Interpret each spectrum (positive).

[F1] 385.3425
(72.081) 999 <C4H10N+>
(84.975) 29
(89.107) 30
(106.050) 29
(107.049) 75 <C7H7O+>
(113.860) 33
(131.914) 30
(134.147) 30
(167.070) 150 <C9H11O3+>
(226.060) 33
(231.065) 98
(314.268) 99 <C18H36NO3+ (C4H9N lost)>
(324.761) 34
(353.009) 34
(368.315) 350 <C22H42NO3+ (NH3 lost)>
(385.342) 223 <C22H45N2O3+ precursor>
Call: Likely formula C22H44N2O3 ([M+H]+, ion C22H45N2O3+). RT = 4.1 min

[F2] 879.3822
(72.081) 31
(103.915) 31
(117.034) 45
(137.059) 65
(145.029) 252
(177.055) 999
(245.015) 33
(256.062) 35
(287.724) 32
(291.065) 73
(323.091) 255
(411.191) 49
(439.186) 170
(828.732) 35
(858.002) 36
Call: Unknown. RT = 4.1 min

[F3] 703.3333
(72.081) 378 <C4H10N+>
(117.034) 26
(145.028) 228 <C9H5O2+>
(171.125) 23
(177.055) 999 <C10H9O3+>
(201.053) 128 <C10H7N3O2+•>
(248.127) 35
(256.060) 66 <C14H10NO4+>
(265.087) 26
(288.689) 25
(291.065) 58 <C18H11O4+>
(304.378) 24
(322.673) 25
(323.091) 380 <C19H15O5+>
(411.192) 42 <C23H27N2O5+>
(422.157) 135
(439.187) 368 <C24H27N2O6+>
(513.238) 29
Call: Likely formula C38H46N4O9 ([M+H]+, ion C38H47N4O9+). RT = 4.1 min

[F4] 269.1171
(81.070) 40
(93.070) 31
(107.049) 65 <C7H7O+>
(107.085) 36
(121.065) 127 <C8H9O+>
(133.065) 49 <C9H9O+>
(147.080) 42 <C10H11O+>
(150.848) 24
(153.994) 26
(167.116) 24
(171.080) 27
(175.075) 999 <C11H11O2+ (C6H6O lost)>
(190.855) 26
(199.005) 26
(209.097) 60 <C15H13O+ (C2H4O2 lost)>
(227.107) 41 <C15H15O2+ (C2H2O lost)>
(251.106) 453 <C17H15O2+ (H2O lost)>
(269.117) 622 <C17H17O3+ precursor>
Call: The ion is C17H17O3+. RT = 4.1 min

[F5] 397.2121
(72.081) 126 <C4H10N+>
(103.054) 65 <C8H7+>
(115.086) 40 <C5H11N2O+>
(131.049) 999 <C9H7O+>
(137.060) 70 <C8H9O2+>
(179.069) 21
(202.122) 246 <C13H16NO+>
(219.149) 169 <C13H19N2O+>
(249.159) 30
(250.144) 120 <C14H20NO3+>
(267.170) 89 <C14H23N2O3+>
(293.149) 42 <C15H21N2O4+>
(397.211) 100 <C23H29N2O4+ precursor>
Call: Likely formula C23H28N2O4 ([M+H]+, ion C23H29N2O4+). RT = 4.2 min.
Ranked candidates for C23H28N2O4 [M+H]+: 0.20 COc1cc(CCC(=O)NCCCCNC(=O)C=Cc2ccccc2)ccc1O (in silico); 0.80 other

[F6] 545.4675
(72.081) 999 <C4H10N+>
(137.060) 62 <C8H9O2+>
(147.044) 51 <C9H7O2+>
(177.055) 132 <C10H9O3+>
(225.977) 45
(252.975) 47
(264.111) 49
(358.701) 49
(528.440) 134 <C34H58NO3+ (NH3 lost)>
(545.467) 435 <C34H61N2O3+ precursor>
Call: Likely formula C34H60N2O3 ([M+H]+, ion C34H61N2O3+). RT = 4.2 min.
Ranked candidates for C34H60N2O3 [M+H]+: 0.10 CCCCCCCCCCCCCCCCCCCCOc1ccc(C=CC(=O)NCCCCN)cc1OC (in silico); 0.05 COc1cc(C=CC(=O)NCCCCCCCCCCCCCCCCCCCCCCCCN)ccc1O (in silico); 0.04 NCCCCNC(=O)CCCCCCCCCCCCCCCCCCCCCCc1ccc2c(c1)OCO2 (in silico); 0.81 other

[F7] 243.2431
(64.035) 33
(71.086) 94 <C5H11+>
(72.081) 570 <C4H10N+>
(81.070) 51 <C6H9+>
(89.980) 39
(133.101) 61 <C10H13+>
(155.143) 109 <C10H19O+ (C4H12N2 lost)>
(159.117) 44
(161.132) 51
(172.112) 47
(173.132) 38
(175.016) 74
(226.160) 53
(226.217) 999 <C14H28NO+ (NH3 lost)>
(243.243) 460 <C14H31N2O+ precursor>
Call: Likely formula C14H30N2O ([M+H]+, ion C14H31N2O+). RT = 4.3 min.
Ranked candidates for C14H30N2O [M+H]+: 0.12 N-(4-aminobutyl)decanamide, CCCCCCCCCC(=O)NCCCCN (in silico); 0.88 other

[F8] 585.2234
(72.081) 38
(89.059) 22
(119.049) 76 <C8H7O+>
(147.044) 999 <C9H7O2+>
(201.054) 132 <C12H9O3+>
(256.060) 111 <C14H10NO4+>
(298.107) 39
(315.134) 35
(323.091) 57 <C19H15O5+>
(341.114) 22
(422.159) 65 <C24H24NO6+>
(439.186) 358 <C24H27N2O6+>
Call: The ion is C33H33N2O8+. RT = 4.3 min

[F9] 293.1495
(55.055) 30
(72.081) 98 <C4H10N+>
(81.070) 20
(98.060) 279 <C5H8NO+>
(115.086) 483 <C5H11N2O+>
(135.081) 21
(137.060) 999 <C8H9O2+>
(151.075) 25
(163.111) 22
(179.070) 43 <C10H11O3+>
(265.050) 70
(275.199) 42
(293.148) 42 <C15H21N2O4+ precursor>
Call: The ion is C15H21N2O4+. RT = 4.3 min

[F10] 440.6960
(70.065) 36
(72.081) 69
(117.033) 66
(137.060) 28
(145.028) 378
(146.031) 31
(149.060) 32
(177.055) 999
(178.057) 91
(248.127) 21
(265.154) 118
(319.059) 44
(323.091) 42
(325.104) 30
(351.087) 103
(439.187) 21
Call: No confident match or formula. RT = 4.4 min

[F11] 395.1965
(58.897) 23
(69.000) 24
(72.081) 35
(131.049) 123 <C9H7O+>
(145.028) 281 <C9H5O2+>
(177.055) 999 <C10H9O3+>
(202.123) 119 <C13H16NO+>
(219.149) 328 <C13H19N2O+>
(318.232) 30
(395.196) 29 <C23H27N2O4+ precursor>
Call: Likely formula C23H26N2O4 ([M+H]+, ion C23H27N2O4+). Class: Cinnamic acids and derivatives. RT = 4.4 min.
Ranked candidates for C23H26N2O4 [M+H]+: 0.09 COc1cc(C=CC(=O)N(CCCCN)C(=O)C=Cc2ccccc2)ccc1O (in silico); 0.05 COc1cc(C=CC(O)=NCCCCNC(=O)C=Cc2ccccc2)ccc1O (in silico); 0.86 other

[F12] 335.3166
(60.056) 148
(69.070) 88 <C5H9+>
(70.065) 33
(72.081) 814 <C4H10N+>
(81.070) 501 <C6H9+>
(95.085) 84 <C7H11+>
(97.076) 97 <C5H9N2+>
(109.101) 21
(114.103) 999 <C5H12N3+>
(121.101) 43 <C9H13+>
(131.129) 144 <C5H15N4+>
(137.132) 70 <C10H17+>
(276.268) 223 <C19H34N+ (CH5N3 lost)>
(335.317) 657 <C20H39N4+ precursor>
Call: The ion is C20H39N4+. RT = 4.5 min

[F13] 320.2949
(57.088) 20
(58.066) 161 <C3H8N+>
(91.054) 430 <C7H7+>
(212.237) 28 <C14H30N+>
(228.232) 179 <C14H30NO+ (C7H8 lost)>
(298.192) 26
(320.295) 999 <C21H38NO+ precursor>
Call: Likely formula C21H38NO ([M]+, ion C21H38NO+). Class: Benzene and substituted derivatives. RT = 4.5 min.
Ranked candidates for C21H38NO [M]+: 0.48 benzyl-(12-hydroxydodecyl)-dimethylazanium, C[N+](C)(CCCCCCCCCCCCO)Cc1ccccc1; 0.12 benzyl-(2-hydroxydodecyl)-dimethylazanium, CCCCCCCCCCC(O)C[N+](C)(C)Cc1ccccc1; 0.10 benzyl-(11-hydroxydodecyl)-dimethylazanium, CC(O)CCCCCCCCCC[N+](C)(C)Cc1ccccc1; 0.30 other

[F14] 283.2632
(55.055) 226 <C4H7+>
(57.070) 239 <C4H9+>
(67.055) 385 <C5H7+>
(69.070) 899 <C5H9+>
(81.070) 703 <C6H9+>
(83.086) 311 <C6H11+>
(85.101) 299 <C6H13+>
(93.070) 401 <C7H9+>
(95.085) 999 <C7H11+>
(97.065) 213 <C6H9O+>
(97.101) 224 <C7H13+>
(107.085) 288 <C8H11+>
(109.101) 436 <C8H13+>
(113.096) 297 <C7H13O+>
(121.101) 357 <C9H13+>
(135.117) 523 <C10H15+>
(265.253) 211 <C18H33O+ (H2O lost)>
(283.263) 308 <C18H35O2+ precursor>
Call: Likely formula C18H34O2 ([M+H]+, ion C18H35O2+). RT = 4.6 min

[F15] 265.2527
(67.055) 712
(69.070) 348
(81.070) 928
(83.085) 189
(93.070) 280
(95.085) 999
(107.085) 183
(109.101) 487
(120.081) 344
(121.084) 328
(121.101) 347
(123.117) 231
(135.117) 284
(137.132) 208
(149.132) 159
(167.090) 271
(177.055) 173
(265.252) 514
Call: No confident match or formula. RT = 4.6 min

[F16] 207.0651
(91.054) 173 <C7H7+>
(95.085) 37
(119.049) 376 <C8H7O+ (C3H4O3 lost)>
(123.045) 35 <C7H7O2+ (C4H4O2 lost)>
(136.052) 96 <C8H8O2+•>
(147.044) 400 <C9H7O2+ (C2H4O2 lost)>
(149.023) 73 <C8H5O3+ (C3H6O lost)>
(149.060) 68 <C9H9O2+ (C2H2O2 lost)>
(151.076) 177 <C9H11O2+ (C2O2 lost)>
(164.047) 303 <C9H8O3+•>
(171.104) 36
(174.031) 70 <C10H6O3+•>
(175.039) 155 <C10H7O3+ (CH4O lost)>
(177.103) 62
(179.070) 296 <C10H11O3+ (CO lost)>
(186.108) 40
(192.041) 121 <C10H8O4+•>
(207.065) 999 <C11H11O4+ precursor>
Call: The ion is C11H11O4+. RT = 4.6 min

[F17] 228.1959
(55.055) 173 <C4H7+>
(67.055) 322 <C5H7+>
(69.070) 200 <C5H9+>
(81.070) 393 <C6H9+>
(83.086) 494 <C6H11+>
(93.070) 142 <C7H9+>
(95.085) 999 <C7H11+>
(97.065) 90 <C6H9O+>
(97.101) 314 <C7H13+>
(109.101) 639 <C8H13+>
(119.086) 156 <C9H11+>
(123.117) 92 <C9H15+>
(133.101) 221 <C10H13+ (C3H13NO2 lost)>
(147.117) 152 <C11H15+ (C2H11NO2 lost)>
(149.132) 133 <C11H17+ (C2H9NO2 lost)>
(175.148) 620 <C13H19+ (2 H2O + NH3 lost)>
(193.159) 237 <C13H21O+ (H2O + NH3 lost)>
(210.186) 132 <C13H24NO+ (H2O lost)>
Call: The ion is C13H26NO2+. Class: Fatty Acyls. RT = 4.7 min

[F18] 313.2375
(57.070) 193 <C4H9+>
(67.055) 100 <C5H7+>
(69.070) 104 <C5H9+>
(81.070) 174 <C6H9+>
(85.101) 792 <C6H13+>
(95.085) 200 <C7H11+>
(107.085) 112 <C8H11+>
(113.096) 999 <C7H13O+>
(121.101) 242 <C9H13+>
(139.112) 122 <C9H15O+>
(141.127) 110 <C9H17O+>
(147.117) 122 <C11H15+>
(155.106) 133 <C9H15O2+>
(165.126) 183 <C11H17O+>
(167.107) 114 <C10H15O2+>
(183.137) 156 <C11H19O2+>
(277.216) 243 <C18H29O2+ (2 H2O lost)>
(295.226) 402 <C18H31O3+ (H2O lost)>
Call: The ion is C18H33O4+. RT = 4.7 min

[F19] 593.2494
(89.060) 83
(147.045) 56 <C9H7O2+>
(177.054) 314 <C10H9O3+>
(184.854) 56
(274.697) 59
(301.107) 999 <C17H17O5+>
(329.101) 158 <C18H17O6+>
(464.090) 59
Call: Likely formula C32H36N2O9 ([M+H]+, ion C32H37N2O9+). Class: Stilbenes. RT = 4.9 min.
Ranked candidates for C32H36N2O9 [M+H]+: 0.20 COc1cc(C=CC(=O)NCCCCNC(=O)C(=Cc2ccc(O)c(OC)c2)c2cc(OC)c(O)c(OC)c2)ccc1O (in silico); 0.80 other

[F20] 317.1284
(118.065) 62 <C8H8N+>
(130.065) 607 <C9H8N+>
(144.081) 701 <C10H10N+>
(146.060) 81 <C9H8NO+>
(160.076) 999 <C10H10NO+>
(174.055) 372 <C10H8NO2+>
(184.975) 33
(220.986) 38
Call: Likely formula C20H16N2O2 ([M+H]+, ion C20H17N2O2+). RT = 4.9 min.
Ranked candidates for C20H16N2O2 [M+H]+: 0.10 O=C(Cc1c[nH]c2ccccc12)OCc1ccc2ccccc2n1 (in silico); 0.06 2-(1H-indol-3-yl)ethyl quinoline-4-carboxylate, O=C(OCCc1c[nH]c2ccccc12)c1ccnc2ccccc12; 0.03 O=C(Cc1c[nH]c2ccccc12)OCc1cccc2cccnc12 (in silico); 0.81 other

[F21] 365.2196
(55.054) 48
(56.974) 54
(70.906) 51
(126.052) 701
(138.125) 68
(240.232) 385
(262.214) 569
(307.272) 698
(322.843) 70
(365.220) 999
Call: Unknown. RT = 4.9 min

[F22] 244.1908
(55.055) 30
(57.070) 283 <C4H9+>
(72.081) 999 <C4H10N+>
(73.078) 34
(100.112) 61 <C6H14N+>
(118.086) 723 <C5H12NO2+>
(127.111) 87 <C8H15O+>
(130.065) 44
(146.060) 78
(174.055) 108
(184.206) 187
(198.185) 60 <C12H24NO+ (CH2O2 lost)>
(234.255) 34
Call: Likely formula C13H25NO3 ([M+H]+, ion C13H26NO3+). Class: Carboxylic acids and derivatives. RT = 5.0 min.
Ranked candidates for C13H25NO3 [M+H]+: 0.43 2-(octanoylamino)pentanoic acid, CCCCCCCC(=O)NC(CCC)C(=O)O; 0.11 Val-C8:0, CCCCCCCC(=O)NC(C(=O)O)C(C)C; 0.46 other

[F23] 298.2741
(55.055) 101 <C4H7+>
(57.070) 22
(67.054) 81 <C5H7+>
(69.070) 150 <C5H9+>
(71.086) 22
(81.070) 128 <C6H9+>
(83.086) 125 <C6H11+>
(93.070) 41 <C7H9+>
(95.086) 136 <C7H11+>
(97.101) 73 <C7H13+>
(109.101) 59 <C8H13+>
(111.117) 22
(119.085) 21
(121.101) 31 <C9H13+>
(123.117) 30
(135.116) 25
(280.263) 760 <C18H34NO+ (H2O lost)>
(298.274) 999 <C18H36NO2+ precursor>
Call: The ion is C18H36NO2+. RT = 5.0 min

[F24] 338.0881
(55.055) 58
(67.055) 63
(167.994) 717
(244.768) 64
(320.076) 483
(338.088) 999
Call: No annotation. RT = 5.0 min

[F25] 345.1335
(106.969) 39
(131.049) 158 <C9H7O+>
(191.070) 230 <C11H11O3+>
(220.964) 40
(253.086) 102 <C16H13O3+ (C3H8O3 lost)>
(267.102) 73 <C17H15O3+ (C2H6O3 lost)>
(285.111) 136
(295.095) 106
(313.107) 999 <C18H17O5+ (CH4O lost)>
(314.114) 64
(328.807) 47
(345.133) 175 <C19H21O6+ precursor>
Call: The ion is C19H21O6+. RT = 5.0 min

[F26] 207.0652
(91.054) 187 <C7H7+>
(95.049) 32 <C6H7O+>
(119.049) 405 <C8H7O+ (C3H4O3 lost)>
(121.064) 60 <C8H9O+ (C3H2O3 lost)>
(123.044) 35 <C7H7O2+ (C4H4O2 lost)>
(123.080) 34 <C8H11O+ (C3O3 lost)>
(136.052) 81 <C8H8O2+•>
(147.044) 341 <C9H7O2+ (C2H4O2 lost)>
(149.023) 37 <C8H5O3+ (C3H6O lost)>
(149.059) 54 <C9H9O2+ (C2H2O2 lost)>
(151.075) 176 <C9H11O2+ (C2O2 lost)>
(164.047) 272 <C9H8O3+•>
(174.031) 51 <C10H6O3+•>
(175.039) 114 <C10H7O3+ (CH4O lost)>
(179.070) 404 <C10H11O3+ (CO lost)>
(189.054) 45 <C11H9O3+ (H2O lost)>
(192.041) 117 <C10H8O4+•>
(207.065) 999 <C11H11O4+ precursor>
Call: The ion is C11H11O4+. RT = 5.0 min

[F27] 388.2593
(57.070) 37
(58.066) 80 <C3H8N+>
(76.076) 558 <C3H10NO+>
(105.070) 173 <C8H9+>
(106.073) 153
(115.086) 77 <C5H11N2O+>
(127.087) 87 <C6H11N2O+>
(130.065) 162 <C9H8N+>
(132.080) 44 <C9H10N+>
(159.092) 999 <C10H11N2+>
(170.060) 68 <C11H8NO+>
(187.086) 222 <C11H11N2O+>
(188.071) 94 <C11H10NO2+>
(241.191) 124 <C13H25N2O2+>
(253.191) 122 <C14H25N2O2+>
(285.196) 429 <C18H25N2O+>
(313.191) 135 <C19H25N2O2+ (C3H9NO lost)>
(370.250) 109 <C22H32N3O2+ (H2O lost)>
Call: Likely formula C22H33N3O3 ([M+H]+, ion C22H34N3O3+). RT = 5.0 min

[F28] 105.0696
(53.039) 15 <C4H5+ (C4H4 lost)>
(64.928) 6
(77.039) 10 <C6H5+ (C2H4 lost)>
(79.054) 234 <C6H7+ (C2H2 lost)>
(95.049) 88
(97.008) 10
(103.054) 142
(105.070) 999 <C8H9+ precursor>
Call: The ion is C8H9+. RT = 5.1 min

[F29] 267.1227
(57.034) 183 <C3H5O+>
(61.029) 156 <C2H5O2+>
(66.998) 33
(69.034) 479 <C4H5O+>
(83.049) 177 <C5H7O+>
(85.028) 163 <C4H5O2+>
(91.039) 114 <C3H7O3+>
(93.070) 347 <C7H9+>
(94.072) 41
(95.010) 41
(105.070) 43 <C8H9+>
(111.044) 119 <C6H7O2+>
(121.065) 999 <C8H9O+>
(129.054) 133 <C6H9O3+>
(147.065) 88 <C6H11O4+>
Call: The ion is C14H19O5+. RT = 5.1 min

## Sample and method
Source given for the study: environmental samples
Acquired on: Q Exactive
Study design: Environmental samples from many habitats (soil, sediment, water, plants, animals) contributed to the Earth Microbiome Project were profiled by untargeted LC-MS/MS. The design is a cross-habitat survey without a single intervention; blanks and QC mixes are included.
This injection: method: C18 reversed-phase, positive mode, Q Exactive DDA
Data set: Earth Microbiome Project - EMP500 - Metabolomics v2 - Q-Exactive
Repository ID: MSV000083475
